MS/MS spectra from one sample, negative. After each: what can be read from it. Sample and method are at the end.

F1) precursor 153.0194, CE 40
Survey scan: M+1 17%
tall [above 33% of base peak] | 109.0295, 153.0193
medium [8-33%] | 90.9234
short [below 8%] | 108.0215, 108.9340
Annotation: Ion formula C7H5O4-; adduct and structure open. tR 707 s.
Peaks: 109.0295: C6H5O2- (CO2 lost); 153.0193: C7H5O4- (precursor)

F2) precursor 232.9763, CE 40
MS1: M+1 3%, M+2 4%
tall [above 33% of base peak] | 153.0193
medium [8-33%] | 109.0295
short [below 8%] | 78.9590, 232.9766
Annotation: Likely formula C7H6O7S ([M-H]-, ion C7H5O7S-). Likely class: Organic sulfuric acids and derivatives. tR 713 s.
Peaks: 109.0295: C6H5O2-; 153.0193: C7H5O4- (SO3 lost); 232.9766: C7H5O7S- (precursor)

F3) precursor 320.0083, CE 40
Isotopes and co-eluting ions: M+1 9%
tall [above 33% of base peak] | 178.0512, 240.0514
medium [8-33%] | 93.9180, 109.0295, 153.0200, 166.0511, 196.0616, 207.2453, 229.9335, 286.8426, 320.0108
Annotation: Likely formula C10H11NO9S ([M-H]-, ion C10H10NO9S-). tR 739 s.
Peaks: 109.0295: C6H5O2-; 153.0200: C7H5O4-; 166.0511: C8H8NO3-; 178.0512: C9H8NO3-; 196.0616: C9H10NO4-; 240.0514: C10H10NO6- (SO3 lost); 320.0108: C10H10NO9S- (precursor)
Chance of each structure for C10H11NO9S [M-H]-: O=C(NC(CO)C(=O)O)c1cccc(OS(=O)(=O)O)c1O (in silico) (8%); O=C(NC(CO)C(=O)O)c1cccc(O)c1OS(=O)(=O)O (in silico) (4%); none of these (88%)

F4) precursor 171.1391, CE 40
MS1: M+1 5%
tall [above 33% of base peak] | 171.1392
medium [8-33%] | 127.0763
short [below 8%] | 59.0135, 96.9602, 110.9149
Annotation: Likely formula C10H20O2 ([M-H]-, ion C10H19O2-). tR 741 s.
Peaks: 59.0135: C2H3O2-; 127.0763: C7H11O2- (C3H8 lost); 171.1392: C10H19O2- (precursor)

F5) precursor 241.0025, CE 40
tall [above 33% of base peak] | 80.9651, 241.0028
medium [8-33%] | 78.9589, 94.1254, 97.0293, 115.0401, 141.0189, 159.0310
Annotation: Likely formula C6H10O8S ([M-H]-, ion C6H9O8S-). tR 764 s.
Peaks: 80.9651: HO3S-; 97.0293: C5H5O2-; 115.0401: C5H7O3-; 141.0189: C6H5O4- (H4O4S lost); 241.0028: C6H9O8S- (precursor)
Chance of each structure for C6H10O8S [M-H]-: O=C(O)CC(O)(CCS(=O)(=O)O)C(=O)O (in silico) (4%); 6-deoxy-6-sulfoglucono-1,5-lactone, O=C1OC(CS(=O)(=O)O)C(O)C(O)C1O (3%); 2-(2-hydroxyethyl)-2-sulfobutanedioic acid, O=C(O)CC(CCO)(C(=O)O)S(=O)(=O)O (3%); none of these (90%)

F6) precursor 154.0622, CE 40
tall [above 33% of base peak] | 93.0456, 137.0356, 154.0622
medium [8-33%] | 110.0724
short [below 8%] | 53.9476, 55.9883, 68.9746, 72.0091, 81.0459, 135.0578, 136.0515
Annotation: [M-H]-, C6H9N3O2, NC(Cc1cnc[nH]1)C(=O)O, histidine [level 2] Isomers are not excluded. (Carboxylic acids and derivatives). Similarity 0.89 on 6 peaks. tR 774 s.
Peaks: 72.0091: C2H2NO2- (C4H6N2 lost); 81.0459: C4H5N2- (C2H3NO2 lost); 93.0456: C5H5N2- (CH3NO2 lost); 110.0724: C5H8N3- (CO2 lost); 136.0515: C6H6N3O- (H2O lost); 137.0356: C6H5N2O2- (NH3 lost); 154.0622: C6H8N3O2- (precursor)

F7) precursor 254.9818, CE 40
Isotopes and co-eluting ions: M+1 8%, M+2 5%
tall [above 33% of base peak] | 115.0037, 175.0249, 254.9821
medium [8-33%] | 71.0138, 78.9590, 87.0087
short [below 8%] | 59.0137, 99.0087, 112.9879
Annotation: Likely formula C6H8O9S ([M-H]-, ion C6H7O9S-). tR 794 s.
Peaks: 59.0137: C2H3O2-; 71.0138: C3H3O2-; 87.0087: C3H3O3-; 99.0087: C4H3O3-; 112.9879: C4HO4-; 115.0037: C4H3O4-; 175.0249: C6H7O6- (SO3 lost); 254.9821: C6H7O9S- (precursor)
Chance of each structure for C6H8O9S [M-H]-: ascorbic acid 2-sulfate, O=C1OC(C(O)CO)C(O)=C1OS(=O)(=O)O (11%); none of these (89%)

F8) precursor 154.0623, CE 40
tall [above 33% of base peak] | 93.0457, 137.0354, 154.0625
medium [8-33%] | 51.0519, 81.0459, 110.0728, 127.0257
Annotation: Ion formula C6H8N3O2-; adduct and structure open. Likely class: Carboxylic acids and derivatives. tR 844 s.
Peaks: 81.0459: C4H5N2- (C2H3NO2 lost); 93.0457: C5H5N2- (CH3NO2 lost); 110.0728: C5H8N3- (CO2 lost); 137.0354: C6H5N2O2- (NH3 lost); 154.0625: C6H8N3O2- (precursor)

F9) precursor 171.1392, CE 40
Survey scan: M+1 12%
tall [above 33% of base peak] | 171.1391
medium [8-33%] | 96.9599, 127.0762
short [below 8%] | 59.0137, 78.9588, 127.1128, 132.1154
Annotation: Likely formula C10H20O2 ([M-H]-, ion C10H19O2-). tR 891 s.
Peaks: 59.0137: C2H3O2-; 127.0762: C7H11O2- (C3H8 lost); 127.1128: C8H15O- (C2H4O lost); 171.1391: C10H19O2- (precursor)

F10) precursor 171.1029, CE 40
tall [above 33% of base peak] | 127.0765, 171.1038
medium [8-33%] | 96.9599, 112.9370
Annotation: Ion formula C9H15O3-; adduct and structure open. tR 1037 s.
Peaks: 127.0765: C7H11O2- (C2H4O lost); 171.1038: C9H15O3- (precursor)

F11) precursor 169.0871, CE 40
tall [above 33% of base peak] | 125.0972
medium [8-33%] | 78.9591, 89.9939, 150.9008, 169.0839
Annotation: Likely formula C9H14O3 ([M-H]-, ion C9H13O3-). tR 1066 s.
Peaks: 125.0972: C8H13O- (CO2 lost)

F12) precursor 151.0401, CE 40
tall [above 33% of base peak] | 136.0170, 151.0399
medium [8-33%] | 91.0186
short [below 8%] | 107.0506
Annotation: Likely formula C8H8O3 ([M-H]-, ion C8H7O3-). tR 1092 s.
Peaks: 107.0506: C7H7O- (CO2 lost); 136.0170: C7H4O3-•; 151.0399: C8H7O3- (precursor)
Chance of each structure for C8H8O3 [M-H]-: 2-hydroxy-4-methoxybenzaldehyde, COc1ccc(C=O)c(O)c1 (18%); Methyl salicylate, COC(=O)c1ccccc1O (16%); Vanillin, COc1cc(C=O)ccc1O (5%); none of these (61%)

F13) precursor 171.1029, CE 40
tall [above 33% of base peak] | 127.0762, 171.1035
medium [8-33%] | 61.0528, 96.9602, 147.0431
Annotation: Ion formula C9H15O3-; adduct and structure open. tR 1093 s.
Peaks: 127.0762: C7H11O2- (C2H4O lost); 171.1035: C9H15O3- (precursor)

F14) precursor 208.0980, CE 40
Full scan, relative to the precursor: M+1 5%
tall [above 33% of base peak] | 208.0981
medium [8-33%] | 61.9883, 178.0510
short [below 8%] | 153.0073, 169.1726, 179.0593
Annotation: Ion formula C11H14NO3-; adduct and structure open. tR 1156 s.
Peaks: 178.0510: C9H8NO3- (C2H6 lost); 179.0593: C9H9NO3-•; 208.0981: C11H14NO3- (precursor)

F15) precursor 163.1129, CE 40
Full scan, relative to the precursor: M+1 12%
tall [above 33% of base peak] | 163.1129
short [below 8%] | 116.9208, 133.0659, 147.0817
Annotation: Likely formula C11H16O ([M-H]-, ion C11H15O-). tR 1161 s.
Peaks: 133.0659: C9H9O- (C2H6 lost); 147.0817: C10H11O- (CH4 lost); 163.1129: C11H15O- (precursor)
Chance of each structure for C11H16O [M-H]-: 4-tert-Amylphenol, CCC(C)(C)c1ccc(O)cc1 (16%); 3-butan-2-yl-4-methylphenol, CCC(C)c1cc(O)ccc1C (4%); 4-butan-2-yl-2-methylphenol, CCC(C)c1ccc(O)c(C)c1 (3%); 4-butan-2-yl-3-methylphenol, CCC(C)c1ccc(O)cc1C (3%); none of these (74%)

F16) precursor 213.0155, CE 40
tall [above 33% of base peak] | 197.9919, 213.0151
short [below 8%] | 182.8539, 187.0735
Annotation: Likely formula C7H6N2O6 ([M-H]-, ion C7H5N2O6-). tR 1199 s.
Chance of each structure for C7H6N2O6 [M-H]-: 2-Methoxy-4,6-dinitrophenol, COc1cc([N+](=O)[O-])cc([N+](=O)[O-])c1O (11%); COc1cc([N+](=O)[O-])c(O)cc1[N+](=O)[O-] (in silico) (7%); 3,5-dinitroguaiacol, COc1c(O)cc([N+](=O)[O-])cc1[N+](=O)[O-] (5%); none of these (77%)

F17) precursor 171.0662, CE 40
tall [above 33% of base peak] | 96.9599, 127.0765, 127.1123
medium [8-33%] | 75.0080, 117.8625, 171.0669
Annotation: Ion formula C8H11O4-; adduct and structure open. tR 1255 s.
Peaks: 75.0080: C2H3O3- (C6H8O lost); 127.0765: C7H11O2- (CO2 lost); 171.0669: C8H11O4- (precursor)

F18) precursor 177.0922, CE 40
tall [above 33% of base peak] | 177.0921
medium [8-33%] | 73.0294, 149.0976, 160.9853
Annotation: Likely formula C11H14O2 ([M-H]-, ion C11H13O2-). tR 1298 s.
Peaks: 73.0294: C3H5O2-; 149.0976: C10H13O- (CO lost); 177.0921: C11H13O2- (precursor)

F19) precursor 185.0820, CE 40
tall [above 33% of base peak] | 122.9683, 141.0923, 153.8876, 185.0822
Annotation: Likely formula C9H14O4 ([M-H]-, ion C9H13O4-). tR 1376 s.
Peaks: 141.0923: C8H13O2- (CO2 lost); 185.0822: C9H13O4- (precursor)

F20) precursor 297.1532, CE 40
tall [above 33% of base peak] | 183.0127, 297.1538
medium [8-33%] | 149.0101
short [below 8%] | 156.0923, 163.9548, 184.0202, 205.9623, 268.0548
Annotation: Ion formula C16H25O3S-; adduct and structure open. Likely class: Benzene and substituted derivatives. tR 1399 s.
Peaks: 183.0127: C8H7O3S-; 184.0202: C8H8O3S-•; 297.1538: C16H25O3S- (precursor)

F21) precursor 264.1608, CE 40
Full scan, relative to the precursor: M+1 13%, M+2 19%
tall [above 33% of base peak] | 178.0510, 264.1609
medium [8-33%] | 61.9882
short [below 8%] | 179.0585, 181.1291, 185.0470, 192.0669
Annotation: Ion formula C15H22NO3-; adduct and structure open. tR 1408 s.
Peaks: 178.0510: C9H8NO3- (C6H14 lost); 192.0669: C10H10NO3- (C5H12 lost); 264.1609: C15H22NO3- (precursor)

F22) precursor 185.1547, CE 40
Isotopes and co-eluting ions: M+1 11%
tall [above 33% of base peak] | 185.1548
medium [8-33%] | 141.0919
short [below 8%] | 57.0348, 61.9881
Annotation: Ion formula C11H21O2-; adduct and structure open. tR 1459 s.
Peaks: 57.0348: C3H5O-; 141.0919: C8H13O2- (C3H8 lost); 185.1548: C11H21O2- (precursor)

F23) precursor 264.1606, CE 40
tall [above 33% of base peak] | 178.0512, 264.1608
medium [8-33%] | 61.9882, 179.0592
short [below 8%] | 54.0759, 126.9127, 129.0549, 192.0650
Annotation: Ion formula C15H22NO3-; adduct and structure open. tR 1473 s.
Peaks: 129.0549: C6H9O3-; 178.0512: C9H8NO3- (C6H14 lost); 179.0592: C9H9NO3-•; 264.1608: C15H22NO3- (precursor)

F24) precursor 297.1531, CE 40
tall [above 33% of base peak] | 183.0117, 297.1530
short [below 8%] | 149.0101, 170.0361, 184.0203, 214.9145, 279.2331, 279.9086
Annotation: Ion formula C16H25O3S-; adduct and structure open. Likely class: Benzene and substituted derivatives. tR 1487 s.
Peaks: 183.0117: C8H7O3S-; 184.0203: C8H8O3S-•; 297.1530: C16H25O3S- (precursor)

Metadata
Acquired on: Thermo Q Exactive HF-X Orbitrap
Study design: Mice were infected intraperitoneally with Escherichia coli and serum was collected 48 hours later to study changes in microbial metabolites. Infected mice are compared with uninfected controls by non-targeted metabolomics.
Method: negative ion data-dependent MS/MS
Run type: pooled QC
Sample: material: Blood (serum); chromatography: HILIC; SeQuant ZIC- pHILIC (150 x 2.1mm,5um)
Project: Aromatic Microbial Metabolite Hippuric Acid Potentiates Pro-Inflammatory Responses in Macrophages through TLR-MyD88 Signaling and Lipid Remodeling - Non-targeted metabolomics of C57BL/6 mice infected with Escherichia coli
